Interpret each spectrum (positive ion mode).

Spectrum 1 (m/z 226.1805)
strong (>30%): 163.148 [C12H19+ (loss of CH5NO2)] 173.133 [C13H17+ (loss of 2 H2O + NH3)] 208.170 [C13H22NO+ (loss of H2O)] 209.154 [C13H21O2+ (loss of NH3)] 226.180 [C13H24NO2+ (precursor)]
medium (5-30%): 93.070 [C7H9+] 95.085 [C7H11+] 107.085 [C8H11+] 121.101 [C9H13+] 131.086 [C10H11+ (loss of C3H13NO2)] 147.117 [C11H15+ (loss of C2H9NO2)] 149.133 [C11H17+ (loss of C2H7NO2)] 180.175 [C12H22N+ (loss of CH2O2)] 181.159 [C12H21O+ (loss of CH3NO)] 191.143 [C13H19O+ (loss of H2O + NH3)] 198.185 [C12H24NO+ (loss of CO)]
weak (<5%): 97.065 [C6H9O+] 97.101 [C7H13+] 109.101 [C8H13+] 111.080 [C7H11O+] 135.117 [C10H15+ (loss of C3H9NO2)] 167.154
Annotation: Composition C13H24NO2+; not identified further. It comes off at 1674 s.

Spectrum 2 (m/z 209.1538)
strong (>30%): 209.154 [C13H21O2+ (precursor)]
medium (5-30%): 95.085 [C7H11+] 107.085 [C8H11+] 109.101 [C8H13+] 149.133 [C11H17+ (loss of C2H4O2)] 163.148 [C12H19+ (loss of CH2O2)] 173.133 [C13H17+ (loss of 2 H2O)] 191.143 [C13H19O+ (loss of H2O)]
weak (<5%): 93.070 [C7H9+] 97.065 [C6H9O+] 109.065 [C7H9O+] 111.080 [C7H11O+ (loss of C6H10O)] 121.101 [C9H13+ (loss of C4H8O2)] 131.085 [C10H11+ (loss of C3H10O2)] 133.101 [C10H13+ (loss of C3H8O2)] 135.080 [C9H11O+ (loss of C4H10O)] 145.101 [C11H13+ (loss of C2H8O2)] 147.117 [C11H15+ (loss of C2H6O2)] 149.096 [C10H13O+ (loss of C3H8O)] 166.123 174.136 192.147
Annotation: Composition C13H21O2+; not identified further. It comes off at 1679 s.

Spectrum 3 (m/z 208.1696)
strong (>30%): 208.170 [C13H22NO+ (precursor)]
medium (5-30%): 173.133 [C13H17+ (loss of H2O + NH3)] 191.143 [C13H19O+ (loss of NH3)]
weak (<5%): 93.069 95.085 97.065 107.085 [C8H11+] 128.107 131.086 147.117 149.132 [C11H17+ (loss of C2H5NO)] 163.148 [C12H19+ (loss of CH3NO)] 180.175 [C12H22N+ (loss of CO)] 190.159
Annotation: Composition C13H22NO+; not identified further. It comes off at 1691 s.

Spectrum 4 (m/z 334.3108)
strong (>30%): 317.284 [C22H37O+ (loss of NH3)] 334.310 [C22H40NO+ (precursor)]
medium (5-30%): 95.085 [C7H11+] 109.101 [C8H13+] 123.117 [C9H15+] 137.132 [C10H17+] 149.132 [C11H17+] 299.274 [C22H35+ (loss of H2O + NH3)]
weak (<5%): 107.086 121.101 [C9H13+] 135.117 [C10H15+] 142.123 151.148 [C11H19+] 163.148 [C12H19+] 198.186 212.200 224.200 226.216 238.216 261.220 278.247 289.289 [C21H37+ (loss of CH3NO)]
Annotation: Composition C22H40NO+; not identified further. It comes off at 1731 s.

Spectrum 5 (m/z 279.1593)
strong (>30%): 149.023 [C8H5O3+]
medium (5-30%): 95.085 [C7H11+] 135.115 187.808 249.968 261.257
Annotation: Likely formula C16H22O4 ([M+H]+, ion C16H23O4+). It comes off at 1774 s.
Chance of each structure for C16H22O4 [M+H]+: Dibutyl phthalate, CCCCOC(=O)c1ccccc1C(=O)OCCCC 0.30; Diisobutyl phthalate, CC(C)COC(=O)c1ccccc1C(=O)OCC(C)C 0.05; Octyl hydrogen phthalate, CCCCCCCCOC(=O)c1ccccc1C(=O)O 0.04; not listed 0.61

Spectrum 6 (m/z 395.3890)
strong (>30%): 95.085 [C7H11+] 97.101 [C7H13+] 109.101 [C8H13+] 111.117 [C8H15+] 123.117 [C9H15+] 137.133 [C10H17+] 151.148 [C11H19+]
medium (5-30%): 121.101 [C9H13+] 125.132 [C9H17+] 127.112 [C8H15O+] 135.117 [C10H15+] 149.133 [C11H17+] 163.148 [C12H19+] 165.164 [C12H21+] 177.164 [C13H21+] 179.179 [C13H23+] 191.180 [C14H23+] 193.195 [C14H25+] 233.227
weak (<5%): 139.148 [C10H19+] 205.196 [C15H25+] 235.243 [C17H31+]
Annotation: Likely formula C26H50O2 ([M+H]+, ion C26H51O2+). It comes off at 1777 s.

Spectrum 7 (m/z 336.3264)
strong (>30%): 336.326 [C22H42NO+ (precursor)]
medium (5-30%): 97.101 [C7H13+] 110.096 [C7H12N+] 111.117 [C8H15+] 124.112 [C8H14N+] 133.101 [C10H13+] 136.112 [C9H14N+] 138.128 [C9H16N+] 147.117 [C11H15+] 150.128 [C10H16N+] 152.143 [C10H18N+] 164.144 [C11H18N+] 166.159 [C11H20N+] 178.159 [C12H20N+] 180.175 [C12H22N+] 192.175 [C13H22N+] 194.191 [C13H24N+]
weak (<5%): 95.085 [C7H11+] 109.102 [C8H13+] 119.085 [C9H11+] 121.101 [C9H13+] 206.190 [C14H24N+]
Annotation: Likely formula C22H41NO ([M+H]+, ion C22H42NO+). It comes off at 1778 s.

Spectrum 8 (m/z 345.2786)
strong (>30%): 345.279 [C23H37O2+ (precursor)]
medium (5-30%): 201.128 [C14H17O+]
weak (<5%): 149.060 [C9H9O2+] 173.096 [C12H13O+] 219.138 [C14H19O2+] 289.099
Annotation: Composition C23H37O2+; not identified further. It comes off at 1800 s.

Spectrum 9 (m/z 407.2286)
strong (>30%): 111.117 [C8H15+] 136.973 [C3H5O2S2+] 182.978 [C4H7O4S2+]
medium (5-30%): 108.978 [C2H5OS2+] 109.101 [C8H13+] 123.117 [C9H15+] 164.968 [C4H5O3S2+] 295.106
weak (<5%): 90.964 95.085 [C7H11+] 129.126 205.152 295.160 317.929 389.335
Annotation: Likely formula C20H38O4S2 ([M+H]+, ion C20H39O4S2+). It comes off at 1812 s.
Chance of each structure for C20H38O4S2 [M+H]+: CCCCC(CC)COC(=O)CSSCC(=O)OCC(CC)CCCC 0.26; CC(C)CCCCCOC(=O)CSSCC(=O)OCCCCCC(C)C 0.12; octyl 2-[(2-octoxy-2-oxoethyl)disulfanyl]acetate, CCCCCCCCOC(=O)CSSCC(=O)OCCCCCCCC 0.06; not listed 0.56

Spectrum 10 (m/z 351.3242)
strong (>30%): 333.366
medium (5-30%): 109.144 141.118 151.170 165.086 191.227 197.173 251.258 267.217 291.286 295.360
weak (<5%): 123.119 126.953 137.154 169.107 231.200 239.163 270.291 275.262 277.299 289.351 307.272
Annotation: Not annotated. It comes off at 1835 s.

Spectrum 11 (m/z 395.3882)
strong (>30%): 95.085 [C7H11+] 97.101 [C7H13+] 109.101 [C8H13+] 111.117 [C8H15+] 123.117 [C9H15+] 137.133 [C10H17+] 151.148 [C11H19+]
medium (5-30%): 121.101 [C9H13+] 125.132 [C9H17+] 127.112 [C8H15O+] 135.117 [C10H15+] 149.133 [C11H17+] 163.148 [C12H19+] 165.164 [C12H21+] 167.143 [C11H19O+] 177.164 [C13H21+] 179.180 [C13H23+] 191.179 [C14H23+] 193.195 [C14H25+] 233.226 283.170 339.231
Annotation: Likely formula C26H50O2 ([M+H]+, ion C26H51O2+). It comes off at 1836 s.

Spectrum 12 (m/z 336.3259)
strong (>30%): 301.289 [C22H37+ (loss of H2O + NH3)] 319.299 [C22H39O+ (loss of NH3)] 336.326 [C22H42NO+ (precursor)]
medium (5-30%): 95.085 [C7H11+] 97.101 [C7H13+] 109.101 [C8H13+] 111.117 [C8H15+] 114.091 [C6H12NO+] 121.101 [C9H13+] 123.117 [C9H15+] 128.107 [C7H14NO+] 135.117 [C10H15+] 137.133 [C10H17+] 142.123 [C8H16NO+] 149.133 [C11H17+] 151.148 [C11H19+] 156.138 [C9H18NO+] 161.132 [C12H17+] 163.148 [C12H19+] 170.154 [C10H20NO+] 175.148 [C13H19+] 226.216 [C14H28NO+]
Annotation: Composition C22H42NO+; not identified further. It comes off at 1916 s.

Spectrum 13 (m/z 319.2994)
strong (>30%): 319.299 [C22H39O+ (precursor)]
medium (5-30%): 95.085 [C7H11+] 109.101 [C8H13+] 123.117 [C9H15+] 137.133 [C10H17+] 301.289 [C22H37+ (loss of H2O)]
weak (<5%): 97.101 [C7H13+] 107.085 [C8H11+] 121.101 [C9H13+] 133.102 [C10H13+] 135.117 [C10H15+] 147.117 [C11H15+] 149.133 [C11H17+] 151.148 [C11H19+] 161.132 [C12H17+] 165.164 [C12H21+] 175.148 [C13H19+] 179.179 [C13H23+] 219.211 [C16H27+] 235.206 [C16H27O+ (loss of C6H12)] 249.222 263.238
Annotation: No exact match. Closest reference: FA 18:2 ([M+H-H2O]+ 263.2369), shifted by +56.0626 (+C4H8). (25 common, 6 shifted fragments) Ion formula C22H39O+. Suggests C4H8 more (longer chain). The link is tentative. It comes off at 1927 s.

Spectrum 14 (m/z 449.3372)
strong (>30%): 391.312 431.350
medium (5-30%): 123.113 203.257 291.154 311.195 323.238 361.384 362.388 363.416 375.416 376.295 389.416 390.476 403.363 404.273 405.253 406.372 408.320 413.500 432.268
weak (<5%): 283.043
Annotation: Not annotated. It comes off at 1934 s.

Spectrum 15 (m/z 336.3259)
strong (>30%): 319.299 [C22H39O+ (loss of NH3)] 336.326 [C22H42NO+ (precursor)]
medium (5-30%): 95.085 [C7H11+] 109.101 [C8H13+] 301.289 [C22H37+ (loss of H2O + NH3)]
weak (<5%): 97.101 [C7H13+] 111.116 [C8H15+] 114.091 [C6H12NO+] 121.101 [C9H13+] 123.117 [C9H15+] 128.107 [C7H14NO+] 135.117 [C10H15+] 137.133 [C10H17+] 142.123 [C8H16NO+] 156.138 [C9H18NO+] 170.155 [C10H20NO+] 184.169 [C11H22NO+] 205.194 [C15H25+] 212.201 [C13H26NO+] 226.216 [C14H28NO+] 240.233 [C15H30NO+ (loss of C7H12)] 254.247 [C16H32NO+ (loss of C6H10)]
Annotation: Composition C22H42NO+; not identified further. It comes off at 2006 s.

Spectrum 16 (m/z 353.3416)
strong (>30%): 109.101 [C8H13+] 353.342 [C23H45O2+ (precursor)]
medium (5-30%): 95.085 [C7H11+] 97.101 [C7H13+] 107.085 [C8H11+] 111.117 [C8H15+] 121.101 [C9H13+] 123.117 [C9H15+] 125.096 [C8H13O+] 125.133 [C9H17+] 135.117 [C10H15+] 137.132 [C10H17+] 149.132 [C11H17+] 151.148 [C11H19+] 163.148 [C12H19+] 167.143 [C11H19O+] 191.179 [C14H23+] 317.320 [C23H41+ (loss of 2 H2O)] 335.332 [C23H43O+ (loss of H2O)] 336.326
weak (<5%): 115.075 [C6H11O2+] 127.112 [C8H15O+]
Annotation: Likely formula C23H44O2 ([M+H]+, ion C23H45O2+). It comes off at 2010 s.

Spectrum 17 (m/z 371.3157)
strong (>30%): 101.059 [C5H9O2+] 111.044 [C6H7O2+] 129.055 [C6H9O3+]
medium (5-30%): 95.085 [C7H11+] 97.101 [C7H13+] 98.104 109.101 [C8H13+] 110.104 111.117 [C8H15+] 123.117 [C9H15+] 147.065 [C6H11O4+] 195.036 266.997 285.009 306.326 329.323 335.315 341.358 353.322
weak (<5%): 268.264 334.955 361.960
Annotation: Likely formula C22H42O4 ([M+H]+, ion C22H43O4+). It comes off at 2012 s.
Chance of each structure for C22H42O4 [M+H]+: Di(2-ethylhexyl) adipate, CCCCC(CC)COC(=O)CCCCC(=O)OCC(CC)CCCC 0.15; 6-hexadecoxy-6-oxohexanoic acid, CCCCCCCCCCCCCCCCOC(=O)CCCCC(=O)O 0.10; 6-(2-hexyldecoxy)-6-oxohexanoic acid, CCCCCCCCC(CCCCCC)COC(=O)CCCCC(=O)O 0.04; Dioctyl adipate, CCCCCCCCOC(=O)CCCCC(=O)OCCCCCCCC 0.03; not listed 0.68

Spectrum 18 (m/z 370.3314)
strong (>30%): 95.085 [C7H11+] 97.101 [C7H13+] 109.101 [C8H13+] 111.117 [C8H15+] 328.321 [C20H42NO2+ (loss of C2H2O)] 370.333 [C22H44NO3+ (precursor)]
medium (5-30%): 99.080 [C6H11O+] 113.096 [C7H13O+] 123.117 [C9H15+] 125.132 [C9H17+] 127.112 [C8H15O+] 137.133 [C10H17+] 141.128 [C9H17O+] 149.060 151.148 [C11H19+] 155.143 [C10H19O+] 305.321 323.331 334.310 [C22H40NO+ (loss of 2 H2O)] 340.358 352.323
weak (<5%): 165.164 [C12H21+]
Annotation: Likely formula C22H43NO3 ([M+H]+, ion C22H44NO3+). It comes off at 2013 s.

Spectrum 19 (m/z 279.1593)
strong (>30%): 149.023 [C8H5O3+]
medium (5-30%): 103.884 109.100 [C8H13+] 205.021 252.865
Annotation: Likely formula C16H22O4 ([M+H]+, ion C16H23O4+). It comes off at 2022 s.
Chance of each structure for C16H22O4 [M+H]+: Dibutyl phthalate, CCCCOC(=O)c1ccccc1C(=O)OCCCC 0.30; Diisobutyl phthalate, CC(C)COC(=O)c1ccccc1C(=O)OCC(C)C 0.07; Octyl hydrogen phthalate, CCCCCCCCOC(=O)c1ccccc1C(=O)O 0.05; not listed 0.58

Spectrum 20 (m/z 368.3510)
strong (>30%): 298.310 [C19H40NO+ (loss of C4H6O)] 368.353 [C23H46NO2+ (precursor)]
medium (5-30%): 282.315 [C19H40N+ (loss of C4H6O2)] 310.310 [C20H40NO+ (loss of C3H6O)] 340.357 [C22H46NO+ (loss of CO)] 350.341 [C23H44NO+ (loss of H2O)]
weak (<5%): 99.044 106.086 [C4H12NO2+] 128.954 270.316 [C18H40N+ (loss of C5H6O2)] 322.340 326.344 327.080
Annotation: Composition C23H46NO2+; not identified further. It comes off at 2044 s.

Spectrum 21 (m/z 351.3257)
strong (>30%): 95.085 [C7H11+] 97.101 [C7H13+] 109.101 [C8H13+] 113.060 [C6H9O2+] 123.117 [C9H15+] 137.133 [C10H17+] 151.148 [C11H19+] 179.180 [C13H23+] 183.138 [C11H19O2+] 333.315 [C23H41O+ (loss of H2O)] 351.325 [C23H43O2+ (precursor)]
medium (5-30%): 111.117 [C8H15+] 141.091 [C8H13O2+] 165.127 [C11H17O+] 165.164 [C12H21+] 179.143 [C12H19O+] 197.154 [C12H21O2+] 207.175 [C14H23O+] 221.190 [C15H25O+] 249.221 [C17H29O+] 267.232 [C17H31O2+ (loss of C6H12)] 315.305 [C23H39+ (loss of 2 H2O)]
Annotation: Composition C23H43O2+; not identified further. It comes off at 2047 s.

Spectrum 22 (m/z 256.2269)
strong (>30%): 97.101 [C7H13+] 203.180 [C15H23+ (loss of 2 H2O + NH3)] 221.190 [C15H25O+ (loss of H2O + NH3)] 238.216 [C15H28NO+ (loss of H2O)] 256.226 [C15H30NO2+ (precursor)]
medium (5-30%): 95.085 [C7H11+] 107.086 [C8H11+] 109.101 [C8H13+] 111.117 [C8H15+] 119.085 [C9H11+] 121.101 [C9H13+] 123.117 [C9H15+] 125.096 [C8H13O+] 133.101 [C10H13+] 135.116 [C10H15+] 137.096 [C9H13O+] 137.133 [C10H17+] 139.112 [C9H15O+] 147.117 151.112 165.127 239.200 [C15H27O2+ (loss of NH3)]
Annotation: Composition C15H30NO2+; not identified further. It comes off at 2079 s.

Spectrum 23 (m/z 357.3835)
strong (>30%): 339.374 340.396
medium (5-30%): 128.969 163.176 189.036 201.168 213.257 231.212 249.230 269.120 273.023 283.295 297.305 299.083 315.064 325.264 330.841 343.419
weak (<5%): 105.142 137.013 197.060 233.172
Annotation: Unassigned. It comes off at 2131 s.

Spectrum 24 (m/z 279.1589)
strong (>30%): 149.023 [C8H5O3+]
medium (5-30%): 104.906 151.957 163.826 169.005 191.082 255.737
Annotation: Likely formula C16H22O4 ([M+H]+, ion C16H23O4+). Class: Benzene and substituted derivatives. It comes off at 2148 s.
Chance of each structure for C16H22O4 [M+H]+: Diisobutyl phthalate, CC(C)COC(=O)c1ccccc1C(=O)OCC(C)C 0.30; Octyl hydrogen phthalate, CCCCCCCCOC(=O)c1ccccc1C(=O)O 0.06; Dibutyl phthalate, CCCCOC(=O)c1ccccc1C(=O)OCCCC 0.05; not listed 0.59

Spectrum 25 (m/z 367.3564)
strong (>30%): 367.355 [C24H47O2+ (precursor)]
medium (5-30%): 95.085 [C7H11+] 97.101 [C7H13+] 109.101 [C8H13+] 111.117 [C8H15+] 121.102 [C9H13+] 123.117 [C9H15+] 125.096 [C8H13O+] 125.132 [C9H17+] 135.117 [C10H15+] 137.133 [C10H17+] 149.132 [C11H17+] 151.148 [C11H19+] 163.148 [C12H19+] 191.180 [C14H23+] 331.335 [C24H43+ (loss of 2 H2O)] 349.345 [C24H45O+ (loss of H2O)]
weak (<5%): 107.086 [C8H11+] 139.112 [C9H15O+] 165.163 [C12H21+] 177.163 [C13H21+] 291.307
Annotation: Ion C24H47O2+; neutral C24H46O2, RDBE 2; structure open. It comes off at 2161 s.

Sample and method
Sample origin: Homo sapiens
Acquired on: LTQ Orbitrap Velos
Sample: time: 12 h; material: primary lung fibroblasts; treatment: icMERS-CoV infection; method: lipidomics LC-MS/MS, positive mode, HSS T3, LTQ Orbitrap Velos
Dataset: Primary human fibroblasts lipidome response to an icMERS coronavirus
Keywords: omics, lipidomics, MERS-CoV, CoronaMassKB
